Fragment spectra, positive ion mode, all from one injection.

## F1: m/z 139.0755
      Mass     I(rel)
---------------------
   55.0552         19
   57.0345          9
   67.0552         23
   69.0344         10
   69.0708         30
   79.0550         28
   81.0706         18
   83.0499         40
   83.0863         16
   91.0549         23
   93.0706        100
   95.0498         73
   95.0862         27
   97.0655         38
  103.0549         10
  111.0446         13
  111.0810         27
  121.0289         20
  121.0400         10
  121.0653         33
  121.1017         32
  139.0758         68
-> Composition C8H11O2+; not identified further. Confidence 1.00. It comes off at 11.1 min.
Peak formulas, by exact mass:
  55.0552 = C4H7+ loss of C4H4O2
  57.0345 = C3H5O+ loss of C5H6O
  67.0552 = C5H7+ loss of C3H4O2
  69.0344 = C4H5O+ loss of C4H6O
  69.0708 = C5H9+ loss of C3H2O2
  79.0550 = C6H7+ loss of C2H4O2
  81.0706 = C6H9+ loss of C2H2O2
  83.0499 = C5H7O+ loss of C3H4O
  83.0863 = C6H11+ loss of C2O2
  91.0549 = C7H7+ loss of CH4O2
  93.0706 = C7H9+ loss of CH2O2
  95.0498 = C6H7O+ loss of C2H4O
  95.0862 = C7H11+ loss of CO2
  97.0655 = C6H9O+ loss of C2H2O
  103.0549 = C8H7+ loss of 2 H2O
  111.0446 = C6H7O2+ loss of C2H4
  111.0810 = C7H11O+ loss of CO
  121.0653 = C8H9O+ loss of H2O
  139.0758 = C8H11O2+ precursor

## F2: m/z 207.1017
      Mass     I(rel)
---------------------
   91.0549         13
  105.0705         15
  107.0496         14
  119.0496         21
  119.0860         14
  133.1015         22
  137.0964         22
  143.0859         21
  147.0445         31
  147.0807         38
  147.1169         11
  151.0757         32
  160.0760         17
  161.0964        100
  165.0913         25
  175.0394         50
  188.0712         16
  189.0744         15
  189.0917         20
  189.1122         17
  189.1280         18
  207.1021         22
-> Composition C12H15O3+; not identified further. Confidence 1.00. It comes off at 11.1 min.
Peak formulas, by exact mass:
  91.0549 = C7H7+ loss of C5H8O3
  105.0705 = C8H9+ loss of C4H6O3
  107.0496 = C7H7O+ loss of C5H8O2
  119.0496 = C8H7O+ loss of C4H8O2
  119.0860 = C9H11+ loss of C3H4O3
  133.1015 = C10H13+ loss of C2H2O3
  137.0964 = C9H13O+ loss of C3H2O2
  143.0859 = C11H11+ loss of CH2O2 + H2O
  147.0445 = C9H7O2+ loss of C3H8O
  147.0807 = C10H11O+ loss of C2H4O2
  151.0757 = C9H11O2+ loss of C3H4O
  161.0964 = C11H13O+ loss of CH2O2
  165.0913 = C10H13O2+ loss of C2H2O
  189.0917 = C12H13O2+ loss of H2O
  207.1021 = C12H15O3+ precursor

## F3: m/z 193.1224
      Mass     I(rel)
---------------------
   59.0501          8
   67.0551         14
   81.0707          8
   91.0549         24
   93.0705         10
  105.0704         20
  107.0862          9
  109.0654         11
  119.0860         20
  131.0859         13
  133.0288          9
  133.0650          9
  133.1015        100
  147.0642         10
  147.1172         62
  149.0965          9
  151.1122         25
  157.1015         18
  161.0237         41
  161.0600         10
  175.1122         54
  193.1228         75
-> Composition C12H17O2+; not identified further. Confidence 1.00. It comes off at 11.0 min.
Peak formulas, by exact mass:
  59.0501 = C3H7O+ loss of C9H10O
  67.0551 = C5H7+ loss of C7H10O2
  81.0707 = C6H9+ loss of C6H8O2
  91.0549 = C7H7+ loss of C5H10O2
  93.0705 = C7H9+ loss of C5H8O2
  105.0704 = C8H9+ loss of C4H8O2
  107.0862 = C8H11+ loss of C4H6O2
  109.0654 = C7H9O+ loss of C5H8O
  119.0860 = C9H11+ loss of C3H6O2
  131.0859 = C10H11+ loss of C2H6O2
  133.0650 = C9H9O+ loss of C3H8O
  133.1015 = C10H13+ loss of C2H4O2
  147.1172 = C11H15+ loss of CH2O2
  149.0965 = C10H13O+ loss of C2H4O
  151.1122 = C10H15O+ loss of C2H2O
  157.1015 = C12H13+ loss of 2 H2O
  175.1122 = C12H15O+ loss of H2O
  193.1228 = C12H17O2+ precursor

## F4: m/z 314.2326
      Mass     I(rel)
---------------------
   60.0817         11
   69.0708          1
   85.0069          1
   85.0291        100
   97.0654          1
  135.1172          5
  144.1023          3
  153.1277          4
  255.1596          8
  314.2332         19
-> Lipid CAR 10:1 (C17H32NO4, [M]+), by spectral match. Compound class: acylcarnitine. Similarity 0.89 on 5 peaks. It comes off at 11.1 min.
Peak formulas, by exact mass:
  60.0817 = C3H10N+
  85.0291 = C4H5O2+
  135.1172 = C10H15+ loss of C7H17NO4
  153.1277 = C10H17O+ loss of C7H15NO3
  255.1596 = C14H23O4+ loss of C3H9N
  314.2332 = C17H32NO4+ precursor

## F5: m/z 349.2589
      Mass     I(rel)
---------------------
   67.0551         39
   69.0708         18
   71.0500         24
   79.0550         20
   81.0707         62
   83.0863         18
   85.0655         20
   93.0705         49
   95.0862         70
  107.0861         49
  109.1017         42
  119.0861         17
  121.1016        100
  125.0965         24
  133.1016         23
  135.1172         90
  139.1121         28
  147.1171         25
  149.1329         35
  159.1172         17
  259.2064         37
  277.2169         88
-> Ion C18H37O6+, likely [M+H]+ of C18H36O6; structure open. Likely class: Fatty Acyls. Confidence 0.97. It comes off at 11.1 min.
Structure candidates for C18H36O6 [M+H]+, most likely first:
  9,10,12,13-Tetrahydroxyoctadecanoic acid, CCCCCC(O)C(O)CC(O)C(O)CCCCCCCC(=O)O: 19%
  O=C(O)CCCCCCCC(O)CCC(O)C(O)CCCCCO (in silico): 5%
  not listed: 76%
Peak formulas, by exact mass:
  67.0551 = C5H7+
  69.0708 = C5H9+
  71.0500 = C4H7O+
  79.0550 = C6H7+
  81.0707 = C6H9+
  83.0863 = C6H11+
  85.0655 = C5H9O+
  93.0705 = C7H9+
  95.0862 = C7H11+
  107.0861 = C8H11+
  109.1017 = C8H13+
  119.0861 = C9H11+
  121.1016 = C9H13+
  125.0965 = C8H13O+
  133.1016 = C10H13+
  135.1172 = C10H15+
  139.1121 = C9H15O+
  147.1171 = C11H15+
  149.1329 = C11H17+
  159.1172 = C12H15+ loss of C6H22O6
  259.2064 = C18H27O+ loss of H10O5
  277.2169 = C18H29O2+ loss of H8O4

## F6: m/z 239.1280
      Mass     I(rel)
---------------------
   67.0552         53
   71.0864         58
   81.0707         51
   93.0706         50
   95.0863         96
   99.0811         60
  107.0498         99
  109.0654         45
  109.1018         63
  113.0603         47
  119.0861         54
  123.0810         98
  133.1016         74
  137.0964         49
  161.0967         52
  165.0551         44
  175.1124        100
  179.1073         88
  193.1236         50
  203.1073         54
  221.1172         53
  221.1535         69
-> Composition C13H19O4+; not identified further. Confidence 0.98. It comes off at 11.1 min.
Peak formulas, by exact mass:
  67.0552 = C5H7+ loss of C8H12O4
  71.0864 = C5H11+ loss of C8H8O4
  81.0707 = C6H9+ loss of C7H10O4
  93.0706 = C7H9+ loss of C6H10O4
  95.0863 = C7H11+ loss of C6H8O4
  99.0811 = C6H11O+ loss of C7H8O3
  107.0498 = C7H7O+ loss of C6H12O3
  109.0654 = C7H9O+ loss of C6H10O3
  109.1018 = C8H13+ loss of C5H6O4
  113.0603 = C6H9O2+ loss of C7H10O2
  119.0861 = C9H11+ loss of C4H8O4
  123.0810 = C8H11O+ loss of C5H8O3
  133.1016 = C10H13+ loss of C3H6O4
  137.0964 = C9H13O+ loss of C4H6O3
  161.0967 = C11H13O+ loss of C2H6O3
  165.0551 = C9H9O3+ loss of C4H10O
  175.1124 = C12H15O+ loss of CH2O2 + H2O
  179.1073 = C11H15O2+ loss of C2H4O2
  193.1236 = C12H17O2+ loss of CH2O2
  203.1073 = C13H15O2+ loss of 2 H2O
  221.1172 = C13H17O3+ loss of H2O

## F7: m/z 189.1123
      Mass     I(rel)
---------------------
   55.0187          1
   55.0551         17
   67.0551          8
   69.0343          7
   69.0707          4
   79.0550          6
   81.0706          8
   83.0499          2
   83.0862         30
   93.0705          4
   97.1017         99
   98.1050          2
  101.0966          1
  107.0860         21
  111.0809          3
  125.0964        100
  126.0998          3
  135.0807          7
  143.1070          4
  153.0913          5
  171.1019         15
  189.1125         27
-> [M+H]+ of Azelaic acid (C9H16O4); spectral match. O=C(O)CCCCCCCC(=O)O. Compound class: Fatty Acyls. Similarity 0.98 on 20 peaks. It comes off at 11.1 min.
Peak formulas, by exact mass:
  55.0187 = C3H3O+ loss of C6H14O3
  55.0551 = C4H7+ loss of C5H10O4
  67.0551 = C5H7+ loss of C4H10O4
  69.0343 = C4H5O+ loss of C5H12O3
  69.0707 = C5H9+ loss of C4H8O4
  79.0550 = C6H7+ loss of C3H10O4
  81.0706 = C6H9+ loss of C3H8O4
  83.0499 = C5H7O+ loss of C4H10O3
  83.0862 = C6H11+ loss of C3H6O4
  93.0705 = C7H9+ loss of C2H8O4
  97.1017 = C7H13+ loss of C2H4O4
  101.0966 = C6H13O+ loss of C3H4O3
  107.0860 = C8H11+ loss of CH6O4
  111.0809 = C7H11O+ loss of C2H6O3
  125.0964 = C8H13O+ loss of CH2O2 + H2O
  135.0807 = C9H11O+ loss of 3 H2O
  143.1070 = C8H15O2+ loss of CH2O2
  153.0913 = C9H13O2+ loss of 2 H2O
  171.1019 = C9H15O3+ loss of H2O
  189.1125 = C9H17O4+ precursor

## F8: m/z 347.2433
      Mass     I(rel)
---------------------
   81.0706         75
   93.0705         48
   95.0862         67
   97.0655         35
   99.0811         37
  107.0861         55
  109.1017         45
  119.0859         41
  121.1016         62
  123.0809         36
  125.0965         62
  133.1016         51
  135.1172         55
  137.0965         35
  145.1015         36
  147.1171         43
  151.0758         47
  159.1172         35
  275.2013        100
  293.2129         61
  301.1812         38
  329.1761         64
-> Ion C18H35O6+, likely [M+H]+ of C18H34O6; structure open. Confidence 0.94. It comes off at 11.1 min.
Peak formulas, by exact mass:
  81.0706 = C6H9+
  93.0705 = C7H9+
  95.0862 = C7H11+
  97.0655 = C6H9O+
  99.0811 = C6H11O+
  107.0861 = C8H11+
  109.1017 = C8H13+
  119.0859 = C9H11+
  121.1016 = C9H13+
  123.0809 = C8H11O+
  125.0965 = C8H13O+
  133.1016 = C10H13+
  135.1172 = C10H15+
  137.0965 = C9H13O+
  145.1015 = C11H13+
  147.1171 = C11H15+
  151.0758 = C9H11O2+ loss of C9H24O4
  159.1172 = C12H15+ loss of C6H20O6
  275.2013 = C18H27O2+ loss of H8O4
  293.2129 = C18H29O3+ loss of 3 H2O

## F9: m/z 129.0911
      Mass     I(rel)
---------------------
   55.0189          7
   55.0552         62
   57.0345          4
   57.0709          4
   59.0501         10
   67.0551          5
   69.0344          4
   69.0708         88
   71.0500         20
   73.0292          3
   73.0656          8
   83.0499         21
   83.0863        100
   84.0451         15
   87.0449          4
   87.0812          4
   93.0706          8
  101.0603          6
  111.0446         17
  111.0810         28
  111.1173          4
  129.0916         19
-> Ion C7H13O2+, likely [M+H]+ of C7H12O2; structure open. Confidence 0.90. It comes off at 11.0 min.
Peak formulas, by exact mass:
  55.0189 = C3H3O+ loss of C4H10O
  55.0552 = C4H7+ loss of C3H6O2
  57.0345 = C3H5O+ loss of C4H8O
  57.0709 = C4H9+ loss of C3H4O2
  59.0501 = C3H7O+ loss of C4H6O
  67.0551 = C5H7+ loss of C2H6O2
  69.0344 = C4H5O+ loss of C3H8O
  69.0708 = C5H9+ loss of C2H4O2
  71.0500 = C4H7O+ loss of C3H6O
  73.0656 = C4H9O+ loss of C3H4O
  83.0499 = C5H7O+ loss of C2H6O
  83.0863 = C6H11+ loss of CH2O2
  87.0449 = C4H7O2+ loss of C3H6
  93.0706 = C7H9+ loss of 2 H2O
  101.0603 = C5H9O2+ loss of C2H4
  111.0810 = C7H11O+ loss of H2O
  129.0916 = C7H13O2+ precursor

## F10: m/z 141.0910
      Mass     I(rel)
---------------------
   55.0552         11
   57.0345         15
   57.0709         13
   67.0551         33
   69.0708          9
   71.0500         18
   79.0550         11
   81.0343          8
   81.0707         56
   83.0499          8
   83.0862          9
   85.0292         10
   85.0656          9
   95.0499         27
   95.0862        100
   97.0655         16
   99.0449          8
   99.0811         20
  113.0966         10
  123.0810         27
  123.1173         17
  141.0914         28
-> Composition C8H13O2+; not identified further. Possibly formed in the source. Confidence 1.00. It comes off at 11.0 min.
Peak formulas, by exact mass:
  55.0552 = C4H7+ loss of C4H6O2
  57.0345 = C3H5O+ loss of C5H8O
  57.0709 = C4H9+ loss of C4H4O2
  67.0551 = C5H7+ loss of C3H6O2
  69.0708 = C5H9+ loss of C3H4O2
  71.0500 = C4H7O+ loss of C4H6O
  79.0550 = C6H7+ loss of C2H6O2
  81.0343 = C5H5O+ loss of C3H8O
  81.0707 = C6H9+ loss of C2H4O2
  83.0499 = C5H7O+ loss of C3H6O
  83.0862 = C6H11+ loss of C2H2O2
  85.0292 = C4H5O2+ loss of C4H8
  85.0656 = C5H9O+ loss of C3H4O
  95.0499 = C6H7O+ loss of C2H6O
  95.0862 = C7H11+ loss of CH2O2
  97.0655 = C6H9O+ loss of C2H4O
  99.0449 = C5H7O2+ loss of C3H6
  99.0811 = C6H11O+ loss of C2H2O
  113.0966 = C7H13O+ loss of CO
  123.0810 = C8H11O+ loss of H2O
  141.0914 = C8H13O2+ precursor

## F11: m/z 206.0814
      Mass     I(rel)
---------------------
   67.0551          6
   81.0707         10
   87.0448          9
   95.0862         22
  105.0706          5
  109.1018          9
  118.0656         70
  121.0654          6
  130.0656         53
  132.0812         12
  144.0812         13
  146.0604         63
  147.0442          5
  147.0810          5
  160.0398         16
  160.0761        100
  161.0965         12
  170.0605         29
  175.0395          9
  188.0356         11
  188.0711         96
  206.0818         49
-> C11H11NO3, [M+H]+: Indolelactic acid or an isomer (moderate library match). O=C(O)C(O)Cc1c[nH]c2ccccc12. (Organoheterocyclic compounds > Indoles and derivatives). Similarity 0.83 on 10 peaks. It comes off at 11.1 min.
Peak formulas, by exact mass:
  118.0656 = C8H8N+ loss of C3H4O3
  130.0656 = C9H8N+ loss of C2H4O3
  132.0812 = C9H10N+ loss of C2H2O3
  144.0812 = C10H10N+ loss of CH2O3
  146.0604 = C9H8NO+ loss of C2H4O2
  160.0761 = C10H10NO+ loss of CH2O2
  170.0605 = C11H8NO+ loss of 2 H2O
  188.0711 = C11H10NO2+ loss of H2O
  206.0818 = C11H12NO3+ precursor

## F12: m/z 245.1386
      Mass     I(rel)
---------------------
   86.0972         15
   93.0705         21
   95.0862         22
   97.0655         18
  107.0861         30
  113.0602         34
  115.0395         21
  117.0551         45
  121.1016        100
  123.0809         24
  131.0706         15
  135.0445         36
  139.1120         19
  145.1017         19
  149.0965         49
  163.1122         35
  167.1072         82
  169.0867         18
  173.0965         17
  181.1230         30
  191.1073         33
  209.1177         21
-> C12H21O5+ fits the precursor and fragments; [M+H]+ of C12H20O5. Structure not assigned. It comes off at 11.1 min.
Peak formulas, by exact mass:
  93.0705 = C7H9+ loss of C5H12O5
  95.0862 = C7H11+ loss of C5H10O5
  97.0655 = C6H9O+ loss of C6H12O4
  107.0861 = C8H11+ loss of C4H10O5
  113.0602 = C6H9O2+ loss of C6H12O3
  115.0395 = C5H7O3+ loss of C7H14O2
  117.0551 = C5H9O3+ loss of C7H12O2
  121.1016 = C9H13+ loss of C3H8O5
  123.0809 = C8H11O+ loss of C4H10O4
  131.0706 = C6H11O3+ loss of C6H10O2
  139.1120 = C9H15O+ loss of C3H6O4
  145.1017 = C11H13+ loss of CH8O5
  149.0965 = C10H13O+ loss of C2H8O4
  163.1122 = C11H15O+ loss of CH6O4
  167.1072 = C10H15O2+ loss of C2H6O3
  169.0867 = C9H13O3+ loss of C3H8O2
  173.0965 = C12H13O+ loss of H8O4
  181.1230 = C11H17O2+ loss of CH2O2 + H2O
  191.1073 = C12H15O2+ loss of 3 H2O
  209.1177 = C12H17O3+ loss of 2 H2O

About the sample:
Source: Mus musculus
Mass spectrometer: Q-Exactive
Study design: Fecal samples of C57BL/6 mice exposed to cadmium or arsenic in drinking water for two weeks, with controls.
Sample: material: feces; medium: drinking water; strain: C57BL/6; method: nanoLC Q-Exactive positive DDA; time: 2 weeks exposure
Dataset: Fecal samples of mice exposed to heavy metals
